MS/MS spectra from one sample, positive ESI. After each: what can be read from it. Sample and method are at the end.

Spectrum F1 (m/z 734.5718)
184.074 = 1.000 <C5H15NO4P+>; 142.944 = 0.121; 545.129 = 0.110; 537.065 = 0.104; 290.934 = 0.095; 343.137 = 0.095; 472.953 = 0.093; 86.093 = 0.090; 104.055 = 0.089; 241.982 = 0.089; 567.232 = 0.088; 229.028 = 0.085; 158.935 = 0.084; 366.144 = 0.084; 403.965 = 0.083; 585.408 = 0.083; 274.116 = 0.081; 351.240 = 0.081
Call: Fragments are those of a phosphatidylcholine. Mass fits PC 32:0, C40H80NO8P, as [M+H]+. Only the total of carbons and double bonds is known. Retention 6.1 min.

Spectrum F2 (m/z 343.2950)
240.232 = 1.000 <C15H30NO+>; 95.083 = 0.153; 241.236 = 0.127; 81.067 = 0.113; 246.917 = 0.099; 224.969 = 0.090; 97.897 = 0.068; 183.176 = 0.067; 261.926 = 0.061; 165.166 = 0.055; 273.129 = 0.055; 242.257 = 0.053; 180.992 = 0.052; 242.880 = 0.051; 223.781 = 0.050; 168.995 = 0.047; 240.919 = 0.047; 123.114 = 0.046
Call: Composition C19H39N2O3+; not identified further. Class: Carboxylic acids and derivatives. Retention 5.5 min.

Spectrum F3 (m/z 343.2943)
240.231 = 1.000 <C15H30NO+>; 183.170 = 0.163; 218.023 = 0.121; 109.101 = 0.119 <C8H13+>; 241.231 = 0.101; 166.998 = 0.095; 165.162 = 0.091; 123.111 = 0.083; 339.217 = 0.081; 263.111 = 0.080; 198.969 = 0.077; 113.037 = 0.075; 95.084 = 0.074; 147.114 = 0.072 <C6H15N2O2+>; 163.073 = 0.072; 244.882 = 0.072; 221.157 = 0.071; 218.887 = 0.068
Call: Composition C19H39N2O3+; not identified further. Class: Carboxylic acids and derivatives. Retention 5.5 min.

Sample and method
MS platform: maXis
Method: extraction methanol-water (1:1); C18 positive ESI
Run type: blank
Study: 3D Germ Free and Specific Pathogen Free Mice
Tags: mouse
